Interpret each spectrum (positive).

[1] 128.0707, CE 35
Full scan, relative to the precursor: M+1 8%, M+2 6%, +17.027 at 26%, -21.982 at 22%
m/z 55.0545,0.313 C4H7+ (C2H3NO2 lost)|56.0498,1.000 C3H6N+ (C3H4O2 lost)|57.0702,0.532 C4H9+ (C2HNO2 lost)|57.9352,0.085|59.0494,0.090 C3H7O+ (C3H3NO lost)|67.0545,0.065 C5H7+ (CH3NO2 lost)|70.0655,0.263 C4H8N+ (C2H2O2 lost)|72.0811,0.146 C4H10N+ (C2O2 lost)|73.0287,0.062 C3H5O2+ (C3H5N lost)|74.0604,0.147 C3H8NO+ (C3H2O lost)|74.0968,0.316|82.0655,0.062 C5H8N+ (CH2O2 lost)|84.0448,0.135 C4H6NO+ (C2H4O lost)|84.0812,0.986 C5H10N+ (CO2 lost)|85.0764,0.044|86.0605,0.061 C4H8NO+ (C2H2O lost)|102.0553,0.158 C4H8NO2+ (C2H2 lost)|102.0917,0.157.
Which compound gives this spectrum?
Composition C6H10NO2+; not identified further. Eluted at 654 s.

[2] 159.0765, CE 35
m/z 56.0496,1.000 C3H6N+|58.0654,0.060 C3H8N+|71.0605,0.128 C3H7N2+ (C3H4O3 lost)|72.0445,0.195 C3H6NO+ (C3H5NO2 lost)|72.0684,0.076|73.0286,0.067 C3H5O2+ (C3H6N2O lost)|75.0441,0.229 C3H7O2+ (C3H4N2O lost)|83.0605,0.251 C4H7N2+ (C2H4O3 lost)|84.0446,0.061 C4H6NO+ (C2H5NO2 lost)|85.0761,0.361 C4H9N2+ (C2H2O3 lost)|88.0393,0.050 C3H6NO2+ (C3H5NO lost)|99.0917,0.090|102.0550,0.372 C4H8NO2+ (C2H3NO lost)|115.0866,0.370 C5H11N2O+ (CO2 lost)|129.0659,0.117 C5H9N2O2+ (CH2O lost)|130.0499,0.513 C5H8NO3+ (CH3N lost)|131.0815,0.209 C5H11N2O2+ (CO lost)|159.0764,0.124 C6H11N2O3+ (precursor).
What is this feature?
Composition C6H11N2O3+; not identified further. Eluted at 645 s.

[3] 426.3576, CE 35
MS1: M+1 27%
m/z 85.0285,1.000 C4H5O2+|369.2999,0.047 C22H41O4+ (C3H7N lost).
What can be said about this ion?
Composition C25H48NO4+; not identified further. Eluted at 627 s.

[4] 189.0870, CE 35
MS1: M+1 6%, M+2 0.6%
m/z 55.0544,0.103 C4H7+|56.0496,0.977 C3H6N+|57.0531,0.086|58.0652,0.558 C3H8N+|70.0654,0.151 C4H8N+|85.0286,0.125 C4H5O2+|85.0763,0.118 C4H9N2+|93.0700,0.203|102.0550,1.000 C4H8NO2+ (C3H5NO2 lost)|103.0584,0.084|104.0593,0.165|105.0701,0.089|107.0855,0.121|109.1012,0.085|116.0706,0.807 C5H10NO2+ (C2H3NO2 lost)|130.0501,0.199 C5H8NO3+ (C2H5NO lost)|131.0814,0.101 C5H11N2O2+ (C2H2O2 lost)|173.0917,0.083.
What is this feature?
Composition C7H13N2O4+; not identified further. Eluted at 633 s.

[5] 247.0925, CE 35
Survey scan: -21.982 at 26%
m/z 56.0497,0.091 C3H6N+|60.0445,0.063 C2H6NO+|74.0601,0.232 C3H8NO+|81.0280,0.045|86.0601,0.341 C4H8NO+|88.0394,0.156 C3H6NO2+|102.0549,0.197 C4H8NO2+|114.0549,0.237 C5H8NO2+|116.0707,0.118 C5H10NO2+|132.0655,1.000 C5H10NO3+|158.0449,0.046 C6H8NO4+ (C3H7NO2 lost)|160.0603,0.759 C6H10NO4+ (C3H5NO2 lost)|182.9023,0.073|188.0790,0.057|218.9844,0.099|227.9482,0.053|247.0935,0.063 C9H15N2O6+ (precursor).
Which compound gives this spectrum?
Composition C9H15N2O6+; not identified further. Eluted at 653 s.
Chance of each structure: 0.17 O=C(O)CN(CO)CCN(CC(=O)O)CC(=O)O as [M+H-H2O]+; 0.06 C=[N+](CCN(CC(=O)O)CC(=O)O)CC(=O)O as [M]+; 0.77 something else

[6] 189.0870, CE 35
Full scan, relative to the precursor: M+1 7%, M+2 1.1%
m/z 55.0544,0.129 C4H7+|56.0496,1.000 C3H6N+|58.0653,0.708 C3H8N+|70.0652,0.235 C4H8N+|79.0543,0.103 C6H7+|85.0762,0.125 C4H9N2+|93.0700,0.133|95.0856,0.122|102.0550,0.907 C4H8NO2+ (C3H5NO2 lost)|104.0592,0.216|107.0857,0.134|109.1010,0.082|116.0706,0.942 C5H10NO2+ (C2H3NO2 lost)|121.1012,0.178|130.0498,0.206 C5H8NO3+ (C2H5NO lost)|131.0815,0.114 C5H11N2O2+ (C2H2O2 lost)|135.1168,0.134|165.0702,0.122.
What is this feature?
Composition C7H13N2O4+; not identified further. Eluted at 638 s.

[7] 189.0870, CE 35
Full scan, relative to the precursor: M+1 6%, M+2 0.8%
m/z 56.0496,1.000 C3H6N+|57.0531,0.073|58.0652,0.510 C3H8N+|70.0654,0.124 C4H8N+|78.0169,0.062|86.0602,0.062 C4H8NO+|88.0396,0.094 C3H6NO2+|89.0432,0.062|91.0544,0.072|93.0700,0.075|100.8997,0.075|102.0550,0.823 C4H8NO2+ (C3H5NO2 lost)|103.0584,0.079|104.0591,0.178|116.0706,1.000 C5H10NO2+ (C2H3NO2 lost)|130.0499,0.103 C5H8NO3+ (C2H5NO lost)|131.0190,0.065|131.0814,0.138 C5H11N2O2+ (C2H2O2 lost).
Which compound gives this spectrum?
Composition C7H13N2O4+; not identified further. Eluted at 649 s.

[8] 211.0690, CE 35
m/z 55.0544,0.341 C4H7+|59.0492,0.335 C3H7O+|67.0544,0.418 C5H7+|69.0700,0.522 C5H9+|72.0808,0.318 C4H10N+|79.0546,0.279 C6H7+|81.0700,0.794 C6H9+|83.0856,0.295 C6H11+|91.0545,0.356 C7H7+|93.0699,0.407 C7H9+|95.0492,0.297 C6H7O+|95.0856,1.000 C7H11+|109.0649,0.463 C7H9O+|109.1013,0.581|123.0419,0.632 C5H8NaO2+ (C2H4N2O2 lost)|123.0803,0.427|151.1120,0.710|167.0789,0.309 C6H12N2NaO2+ (CO2 lost).
What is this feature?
Composition C7H12N2NaO4+; not identified further. This ion alone may not settle the call. Eluted at 653 s.

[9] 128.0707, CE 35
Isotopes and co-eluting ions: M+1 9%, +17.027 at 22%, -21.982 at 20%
m/z 55.0543,0.347 C4H7+ (C2H3NO2 lost)|56.0496,1.000 C3H6N+ (C3H4O2 lost)|57.0700,0.662 C4H9+ (C2HNO2 lost)|57.9350,0.062|59.0494,0.073 C3H7O+ (C3H3NO lost)|67.0542,0.050 C5H7+ (CH3NO2 lost)|70.0652,0.350 C4H8N+ (C2H2O2 lost)|72.0808,0.126 C4H10N+ (C2O2 lost)|73.0285,0.060 C3H5O2+ (C3H5N lost)|74.0601,0.150 C3H8NO+ (C3H2O lost)|74.0965,0.314|84.0445,0.106 C4H6NO+ (C2H4O lost)|84.0809,0.972 C5H10N+ (CO2 lost)|86.0603,0.047 C4H8NO+ (C2H2O lost)|87.9512,0.045|102.0548,0.128 C4H8NO2+ (C2H2 lost)|102.0913,0.188|106.9635,0.050.
Annotation?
Composition C6H10NO2+; not identified further. Eluted at 641 s.

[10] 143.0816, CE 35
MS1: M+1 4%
m/z 56.0496,0.820 C3H6N+ (C3H5NO2 lost)|56.9650,0.160|57.0266,0.080|58.0652,1.000 C3H8N+ (C3H3NO2 lost)|69.0448,0.109 C3H5N2+ (C3H6O2 lost)|70.0653,0.181 C4H8N+ (C2H3NO2 lost)|71.0493,0.088 C4H7O+ (C2H4N2O lost)|72.0446,0.158 C3H6NO+ (C3H5NO lost)|84.9598,0.493|85.0649,0.174 C5H9O+ (CH2N2O lost)|85.0762,0.143 C4H9N2+ (C2H2O2 lost)|86.0600,0.126 C4H8NO+ (C2H3NO lost)|92.1233,0.085|93.0369,0.140|99.0440,0.095 C5H7O2+ (CH4N2 lost)|102.0550,0.677 C4H8NO2+ (C2H3N lost)|113.0712,0.106 C5H9N2O+ (CH2O lost)|116.0707,0.126 C5H10NO2+ (HCN lost).
Which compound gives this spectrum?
Composition C6H11N2O2+; not identified further. Eluted at 654 s.

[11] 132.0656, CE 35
m/z 55.9455,0.129|56.0496,0.227 C3H6N+ (C2H4O3 lost)|58.0289,0.148 C2H4NO+ (C3H6O2 lost)|58.0652,0.327 C3H8N+ (C2H2O3 lost)|72.0446,0.101 C3H6NO+ (C2H4O2 lost)|73.0524,0.304|74.0602,0.119 C3H8NO+ (C2H2O2 lost)|77.0387,0.300|86.0601,1.000 C4H8NO+ (CH2O2 lost)|86.0965,0.495|86.9929,0.075|92.0578,0.066|95.0492,0.367|100.0757,0.489|102.0550,0.130 C4H8NO2+ (CH2O lost)|104.0494,0.199|105.0337,0.128|132.0655,0.104 C5H10NO3+ (precursor).
Annotation?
Composition C5H10NO3+; not identified further. Class: Carboxylic acids and derivatives. Possibly formed in the source. Eluted at 639 s.

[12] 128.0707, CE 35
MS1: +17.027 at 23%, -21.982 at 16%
m/z 55.0544,0.480 C4H7+ (C2H3NO2 lost)|56.0496,0.944 C3H6N+ (C3H4O2 lost)|57.0700,0.665 C4H9+ (C2HNO2 lost)|57.9350,0.068|59.0493,0.096 C3H7O+ (C3H3NO lost)|70.0653,0.317 C4H8N+ (C2H2O2 lost)|72.0809,0.189 C4H10N+ (C2O2 lost)|73.0286,0.094 C3H5O2+ (C3H5N lost)|74.0602,0.211 C3H8NO+ (C3H2O lost)|74.0966,0.364|82.0651,0.064 C5H8N+ (CH2O2 lost)|84.0445,0.157 C4H6NO+ (C2H4O lost)|84.0809,1.000 C5H10N+ (CO2 lost)|85.0764,0.073|102.0552,0.111 C4H8NO2+ (C2H2 lost)|102.0915,0.203|116.9720,0.090|117.9802,0.065.
Which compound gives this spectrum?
Composition C6H10NO2+; not identified further. Eluted at 647 s.

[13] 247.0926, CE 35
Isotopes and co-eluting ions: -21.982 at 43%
m/z 56.0496,0.140 C3H6N+|60.0446,0.064 C2H6NO+|69.0701,0.060 C5H9+|74.0601,0.292 C3H8NO+|86.0601,0.364 C4H8NO+|88.0395,0.172 C3H6NO2+|91.0543,0.052 C7H7+|95.0855,0.066 C7H11+|102.0550,0.259 C4H8NO2+|114.0549,0.250 C5H8NO2+|116.0707,0.106 C5H10NO2+|121.1015,0.053|123.0802,0.091 C8H11O+|132.0655,1.000 C5H10NO3+|160.0604,0.746 C6H10NO4+ (C3H5NO2 lost)|176.0047,0.049|218.9844,0.063|247.0931,0.055 C9H15N2O6+ (precursor).
What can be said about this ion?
Composition C9H15N2O6+; not identified further. Class: Carboxylic acids and derivatives. Eluted at 650 s.
Chance of each structure: 0.17 O=C(O)CN(CO)CCN(CC(=O)O)CC(=O)O as [M+H-H2O]+; 0.06 C=[N+](CCN(CC(=O)O)CC(=O)O)CC(=O)O as [M]+; 0.77 something else

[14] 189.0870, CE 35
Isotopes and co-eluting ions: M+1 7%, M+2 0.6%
m/z 56.0496,0.783 C3H6N+|58.0652,0.422 C3H8N+|70.0652,0.244 C4H8N+|74.0604,0.064 C3H8NO+|88.0219,0.048|88.0757,0.057 C4H10NO+|90.0552,0.069 C3H8NO2+ (C4H5NO2 lost)|102.0550,0.715 C4H8NO2+ (C3H5NO2 lost)|103.0584,0.104|104.0557,0.059|104.0593,0.150|116.0706,1.000 C5H10NO2+ (C2H3NO2 lost)|117.0887,0.051|130.0500,0.097 C5H8NO3+ (C2H5NO lost)|131.0815,0.078 C5H11N2O2+ (C2H2O2 lost)|142.9061,0.060|144.0450,0.047.
What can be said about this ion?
Composition C7H13N2O4+; not identified further. Eluted at 652 s.

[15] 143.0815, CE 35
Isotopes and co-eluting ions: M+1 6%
m/z 56.0496,0.766 C3H6N+ (C3H5NO2 lost)|58.0652,1.000 C3H8N+ (C3H3NO2 lost)|70.0652,0.113 C4H8N+ (C2H3NO2 lost)|71.0492,0.087 C4H7O+ (C2H4N2O lost)|72.0444,0.159 C3H6NO+ (C3H5NO lost)|74.0600,0.078 C3H8NO+ (C3H3NO lost)|75.0262,0.188|84.9598,0.390|85.0285,0.085 C4H5O2+ (C2H6N2 lost)|85.0649,0.100 C5H9O+ (CH2N2O lost)|85.0763,0.112 C4H9N2+ (C2H2O2 lost)|86.0601,0.225 C4H8NO+ (C2H3NO lost)|86.0840,0.097|93.0367,0.113|102.0550,0.518 C4H8NO2+ (C2H3N lost)|113.0710,0.115 C5H9N2O+ (CH2O lost).
What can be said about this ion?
Composition C6H11N2O2+; not identified further. Eluted at 650 s.

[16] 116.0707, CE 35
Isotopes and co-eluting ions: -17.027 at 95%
m/z 51.9400,0.042|56.0496,0.059 C3H6N+ (C2H4O2 lost)|58.0653,0.055 C3H8N+ (C2H2O2 lost)|70.0652,1.000 C4H8N+ (CH2O2 lost)|84.0444,0.075 C4H6NO+ (CH4O lost)|84.0809,0.046|88.0757,0.071 C4H10NO+ (CO lost)|116.0706,0.167 C5H10NO2+ (precursor).
Which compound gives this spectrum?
Composition C5H10NO2+; not identified further. Eluted at 641 s.

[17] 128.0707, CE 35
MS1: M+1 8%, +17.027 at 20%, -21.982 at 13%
m/z 55.0545,0.360 C4H7+ (C2H3NO2 lost)|56.0498,0.884 C3H6N+ (C3H4O2 lost)|57.0702,0.491 C4H9+ (C2HNO2 lost)|59.0496,0.062 C3H7O+ (C3H3NO lost)|70.0655,0.264 C4H8N+ (C2H2O2 lost)|72.0812,0.128 C4H10N+ (C2O2 lost)|73.0289,0.041 C3H5O2+ (C3H5N lost)|74.0604,0.155 C3H8NO+ (C3H2O lost)|74.0968,0.319|84.0448,0.117 C4H6NO+ (C2H4O lost)|84.0812,1.000 C5H10N+ (CO2 lost)|85.0720,0.048|85.0765,0.048|86.0604,0.049 C4H8NO+ (C2H2O lost)|102.0553,0.131 C4H8NO2+ (C2H2 lost)|102.0918,0.184.
Which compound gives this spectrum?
Composition C6H10NO2+; not identified further. Eluted at 644 s.

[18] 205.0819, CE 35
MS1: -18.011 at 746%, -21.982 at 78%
m/z 56.0496,0.426 C3H6N+|57.0700,0.162 C4H9+|65.0387,0.067 C5H5+|72.0809,0.090 C4H10N+|73.0285,0.067 C3H5O2+|93.0701,0.041|102.0549,0.220 C4H8NO2+|112.9566,0.044|121.0284,0.058|130.0498,1.000 C5H8NO3+ (C2H5NO2 lost)|149.0232,0.407|177.0868,0.043 C6H13N2O4+ (CO lost).
Which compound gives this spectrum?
Ion C7H13N2O5+, likely [M+H]+ of C7H12N2O5; structure open. Eluted at 645 s.
Chance of each structure for C7H12N2O5 [M+H]+: 0.18 O=CN(CCNCC(=O)O)CC(=O)O (in silico); 0.04 glycyl-glutamate, NCC(=O)NC(CCC(=O)O)C(=O)O; 0.78 something else

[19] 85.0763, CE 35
m/z 55.0544,0.090|56.0496,1.000 C3H6N+ (CH3N lost)|56.9649,0.325|58.0653,0.102 C3H8N+ (HCN lost)|85.0762,0.405 C4H9N2+ (precursor).
What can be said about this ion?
Composition C4H9N2+; not identified further. Possibly formed in the source. Eluted at 634 s.

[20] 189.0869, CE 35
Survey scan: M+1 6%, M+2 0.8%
m/z 52.0355,0.056|56.0496,1.000 C3H6N+|58.0652,0.540 C3H8N+|70.0652,0.203 C4H8N+|90.0549,0.068 C3H8NO2+ (C4H5NO2 lost)|93.0700,0.064|102.0549,0.783 C4H8NO2+ (C3H5NO2 lost)|103.0586,0.078|104.0592,0.220|105.0699,0.078|107.0855,0.150|109.1012,0.085|116.0706,0.820 C5H10NO2+ (C2H3NO2 lost)|119.0856,0.062|121.1012,0.087|130.0500,0.175 C5H8NO3+ (C2H5NO lost)|135.1171,0.063|152.9796,0.061.
Annotation?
Composition C7H13N2O4+; not identified further. Eluted at 641 s.

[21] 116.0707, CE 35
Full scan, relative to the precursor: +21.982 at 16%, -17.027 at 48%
m/z 56.0496,0.126 C3H6N+ (C2H4O2 lost)|70.0652,1.000 C4H8N+ (CH2O2 lost)|71.0494,0.050 C4H7O+ (CH3NO lost)|84.0445,0.093 C4H6NO+ (CH4O lost)|88.0758,0.107 C4H10NO+ (CO lost)|98.0713,0.041|116.0707,0.162 C5H10NO2+ (precursor).
Identity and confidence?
Composition C5H10NO2+; not identified further. Eluted at 652 s.

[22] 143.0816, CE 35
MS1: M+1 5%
m/z 56.0496,0.556 C3H6N+ (C3H5NO2 lost)|58.0652,1.000 C3H8N+ (C3H3NO2 lost)|69.0447,0.121 C3H5N2+ (C3H6O2 lost)|71.0492,0.164 C4H7O+ (C2H4N2O lost)|71.0606,0.094 C3H7N2+ (C3H4O2 lost)|72.0446,0.157 C3H6NO+ (C3H5NO lost)|75.0264,0.080|83.0605,0.119 C4H7N2+ (C2H4O2 lost)|84.9598,0.207|85.0648,0.256 C5H9O+ (CH2N2O lost)|86.0600,0.150 C4H8NO+ (C2H3NO lost)|86.0839,0.086|90.8950,0.092|93.0367,0.115|99.0442,0.242 C5H7O2+ (CH4N2 lost)|102.0550,0.656 C4H8NO2+ (C2H3N lost)|116.0705,0.095 C5H10NO2+ (HCN lost).
What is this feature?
Composition C6H11N2O2+; not identified further. Eluted at 639 s.

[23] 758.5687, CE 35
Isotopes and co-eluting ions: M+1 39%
m/z 86.0966,0.076 C5H12N+|124.9998,0.068 C2H6O4P+|184.0733,1.000 C5H15NO4P+|758.5688,0.190 C42H81NO8P+ (precursor).
Which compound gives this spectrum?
Fragments are those of a phosphatidylcholine. Mass fits PC 34:2, C42H80NO8P, as [M+H]+. Eluted at 653 s.

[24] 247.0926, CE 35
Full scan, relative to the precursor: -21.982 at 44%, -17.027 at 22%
m/z 56.0496,0.135 C3H6N+|60.0446,0.137 C2H6NO+|74.0602,0.235 C3H8NO+|81.0700,0.091 C6H9+|86.0602,0.422 C4H8NO+|88.0394,0.243 C3H6NO2+|93.0702,0.155 C7H9+|95.0856,0.152 C7H11+|102.0551,0.262 C4H8NO2+|114.0551,0.229 C5H8NO2+|121.1013,0.135|130.0502,0.073 C5H8NO3+|132.0656,1.000 C5H10NO3+|137.1144,0.078|160.0605,0.776 C6H10NO4+ (C3H5NO2 lost)|188.0796,0.069|212.0390,0.106|247.0924,0.120 C9H15N2O6+ (precursor).
Which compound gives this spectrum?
Composition C9H15N2O6+; not identified further. Eluted at 644 s.
Chance of each structure: 0.17 O=C(O)CN(CO)CCN(CC(=O)O)CC(=O)O as [M+H-H2O]+; 0.06 C=[N+](CCN(CC(=O)O)CC(=O)O)CC(=O)O as [M]+; 0.77 something else

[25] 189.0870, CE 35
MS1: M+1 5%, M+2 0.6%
m/z 56.0497,0.537 C3H6N+|57.0531,0.076|58.0653,0.411 C3H8N+|65.9580,0.066|70.0653,0.149 C4H8N+|86.0605,0.082 C4H8NO+|93.0701,0.061|99.9875,0.076|102.0552,0.666 C4H8NO2+ (C3H5NO2 lost)|103.0587,0.094|104.0591,0.126|116.0709,1.000 C5H10NO2+ (C2H3NO2 lost)|121.1014,0.065|130.0501,0.168 C5H8NO3+ (C2H5NO lost)|131.0817,0.099 C5H11N2O2+ (C2H2O2 lost)|133.0225,0.064|145.0970,0.155 C6H13N2O2+ (CO2 lost).
Best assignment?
Composition C7H13N2O4+; not identified further. Eluted at 646 s.

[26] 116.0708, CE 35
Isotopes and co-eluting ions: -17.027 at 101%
m/z 56.0496,0.082 C3H6N+ (C2H4O2 lost)|70.0652,1.000 C4H8N+ (CH2O2 lost)|84.0445,0.053 C4H6NO+ (CH4O lost)|88.0758,0.054 C4H10NO+ (CO lost)|116.0706,0.159 C5H10NO2+ (precursor).
Identity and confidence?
Composition C5H10NO2+; not identified further. Eluted at 637 s.

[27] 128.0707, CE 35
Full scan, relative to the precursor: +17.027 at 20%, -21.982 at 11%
m/z 55.0544,0.355 C4H7+ (C2H3NO2 lost)|56.0496,1.000 C3H6N+ (C3H4O2 lost)|57.0701,0.578 C4H9+ (C2HNO2 lost)|59.0493,0.135 C3H7O+ (C3H3NO lost)|67.0544,0.053 C5H7+ (CH3NO2 lost)|70.0653,0.254 C4H8N+ (C2H2O2 lost)|72.0445,0.049 C3H6NO+ (C3H4O lost)|72.0810,0.164 C4H10N+ (C2O2 lost)|74.0602,0.156 C3H8NO+ (C3H2O lost)|74.0966,0.352|82.0653,0.063 C5H8N+ (CH2O2 lost)|84.0445,0.118 C4H6NO+ (C2H4O lost)|84.0810,0.884 C5H10N+ (CO2 lost)|85.0760,0.045|86.0604,0.056 C4H8NO+ (C2H2O lost)|102.0551,0.122 C4H8NO2+ (C2H2 lost)|102.0915,0.129|117.9798,0.043.
What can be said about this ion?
Composition C6H10NO2+; not identified further. Eluted at 651 s.

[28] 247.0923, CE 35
m/z 57.0700,0.464 C4H9+|74.0601,0.335 C3H8NO+|81.0701,0.154 C6H9+|85.1014,0.159 C6H13+|86.0601,0.447 C4H8NO+|88.0395,0.164 C3H6NO2+|89.0598,0.336 C4H9O2+|93.0699,0.200 C7H9+|95.0858,0.185 C7H11+|102.0553,0.203 C4H8NO2+|107.0704,0.136 C4H11O3+|107.0857,0.190 C8H11+|114.0553,0.180 C5H8NO2+|121.1012,0.170|132.0656,1.000 C5H10NO3+|160.0604,0.899 C6H10NO4+ (C3H5NO2 lost)|212.0385,0.264|247.0931,0.167 C9H15N2O6+ (precursor).
What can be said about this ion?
Composition C9H15N2O6+; not identified further. Eluted at 640 s.
Chance of each structure: 0.30 O=C(O)CN(CO)CCN(CC(=O)O)CC(=O)O as [M+H-H2O]+; 0.07 C=[N+](CCN(CC(=O)O)CC(=O)O)CC(=O)O as [M]+; 0.63 something else

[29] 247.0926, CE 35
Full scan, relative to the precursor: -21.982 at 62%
m/z 55.0544,0.069 C4H7+|56.0497,0.157 C3H6N+|60.0446,0.116 C2H6NO+|74.0602,0.216 C3H8NO+|79.0545,0.069 C6H7+|86.0601,0.439 C4H8NO+|88.0394,0.136 C3H6NO2+|93.0700,0.154 C7H9+|95.0856,0.099 C7H11+|102.0550,0.294 C4H8NO2+|107.0857,0.073 C8H11+|114.0550,0.384 C5H8NO2+|132.0655,1.000 C5H10NO3+|159.0764,0.065 C6H11N2O3+ (C3H4O3 lost)|160.0604,0.919 C6H10NO4+ (C3H5NO2 lost)|182.9027,0.080|188.0789,0.074|247.0934,0.071 C9H15N2O6+ (precursor).
Identity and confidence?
Composition C9H15N2O6+; not identified further. Eluted at 647 s.
Chance of each structure: 0.17 O=C(O)CN(CO)CCN(CC(=O)O)CC(=O)O as [M+H-H2O]+; 0.06 C=[N+](CCN(CC(=O)O)CC(=O)O)CC(=O)O as [M]+; 0.77 something else

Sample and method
Mass spectrometer: Thermo Orbitrap ID-X tribrid
Run type: pooled QC
Sample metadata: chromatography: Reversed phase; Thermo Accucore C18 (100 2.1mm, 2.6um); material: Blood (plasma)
Study: Metabolomics of COVID patients
